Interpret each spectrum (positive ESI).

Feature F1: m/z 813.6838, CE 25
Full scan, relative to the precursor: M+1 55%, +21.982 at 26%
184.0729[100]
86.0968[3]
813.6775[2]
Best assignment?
Level 3: SM 42:2;O2 | C47H93N2O6P | [M+H]+. Sum composition; the individual chains are not resolved. Eluted at 890 s.
Peaks: 813.6775 precursor | 184.0729 C5H15NO4P+

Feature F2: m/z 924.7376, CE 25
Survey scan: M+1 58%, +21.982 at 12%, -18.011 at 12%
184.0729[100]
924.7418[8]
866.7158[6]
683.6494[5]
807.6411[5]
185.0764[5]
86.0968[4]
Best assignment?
phosphatidylcholine; PC 46:3; C54H102NO8P; [M+H]+. Eluted at 890 s.
Peaks: 924.7418 precursor | 807.6411 C52H88O4P+ loss of C2H15NO4 | 184.0729 C5H15NO4P+ | 86.0968 C5H12N+

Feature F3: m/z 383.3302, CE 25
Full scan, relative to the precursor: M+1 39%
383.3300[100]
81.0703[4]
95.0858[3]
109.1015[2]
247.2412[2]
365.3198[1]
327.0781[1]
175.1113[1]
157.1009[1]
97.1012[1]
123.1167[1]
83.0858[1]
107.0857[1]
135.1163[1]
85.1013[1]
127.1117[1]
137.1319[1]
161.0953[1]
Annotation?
The ion is C27H43O+. Confidence 1.00. Eluted at 891 s.
Ranked candidates: 3,5-cholestadien-7-one, CC(C)CCCC(C)C1CCC2C3C(=O)C=C4C=CCCC4(C)C3CCC12C as [M+H]+: 15% | Cholest-4,6-Dien-3-One, CC(C)CCCC(C)C1CCC2C3C=CC4=CC(=O)CCC4(C)C3CCC12C as [M+H]+: 15% | CC(C)CCCC(C)C1CCC2C3C(C=O)=C4C=CCCC4(C)C3CCC12C as [M+H]+: 4% | 7-Oxocholesterol, CC(C)CCCC(C)C1CCC2C3C(=O)C=C4CC(O)CCC4(C)C3CCC12C as [M+H-H2O]+: 4% | something else: 62%
Peaks: 383.3300 precursor | 365.3198 C27H41+ loss of H2O | 247.2412 C18H31+ loss of C9H12O | 175.1113 C12H15O+ | 161.0953 C11H13O+ | 157.1009 C12H13+ | 137.1319 C10H17+ | 135.1163 C10H15+ | 127.1117 C8H15O+ | 123.1167 C9H15+ | 109.1015 C8H13+ | 107.0857 C8H11+ | 97.1012 C7H13+ | 95.0858 C7H11+ | 85.1013 C6H13+ | 83.0858 C6H11+ | 81.0703 C6H9+

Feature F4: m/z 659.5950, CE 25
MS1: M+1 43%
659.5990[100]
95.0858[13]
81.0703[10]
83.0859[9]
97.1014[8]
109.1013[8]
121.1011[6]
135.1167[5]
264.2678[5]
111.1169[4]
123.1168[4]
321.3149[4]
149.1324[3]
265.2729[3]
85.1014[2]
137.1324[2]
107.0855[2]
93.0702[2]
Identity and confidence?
Best ion formula, uncertain: C43H79O4+. Eluted at 893 s.
Peaks: 659.5990 precursor | 321.3149 C22H41O+ | 149.1324 C11H17+ | 137.1324 C10H17+ | 135.1167 C10H15+ | 123.1168 C9H15+ | 121.1011 C9H13+ | 111.1169 C8H15+ | 109.1013 C8H13+ | 107.0855 C8H11+ | 97.1014 C7H13+ | 95.0858 C7H11+ | 93.0702 C7H9+ | 85.1014 C6H13+ | 83.0859 C6H11+ | 81.0703 C6H9+

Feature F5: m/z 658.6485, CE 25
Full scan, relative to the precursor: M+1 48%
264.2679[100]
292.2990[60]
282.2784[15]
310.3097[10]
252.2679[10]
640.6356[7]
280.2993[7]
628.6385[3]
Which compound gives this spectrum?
The ion is C44H84NO2+. Confidence 1.00. Eluted at 903 s.
Peaks: 310.3097 C20H40NO+ | 282.2784 C18H36NO+ | 280.2993 C19H38N+ | 264.2679 C18H34N+ | 252.2679 C17H34N+

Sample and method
Source: Homo sapiens
Mass spectrometer: ABI Sciex 6600 TripleTOF
Sample metadata: material: Cultured cells; genotype: circLARP2 knockout; strain: PLC/PRF/5 (PLC) hepatocellular carcinoma cell line; chromatography: HILIC; ACQUITY UPLC BEH Amide (100 x 2.1mm,1.7um)
Dataset: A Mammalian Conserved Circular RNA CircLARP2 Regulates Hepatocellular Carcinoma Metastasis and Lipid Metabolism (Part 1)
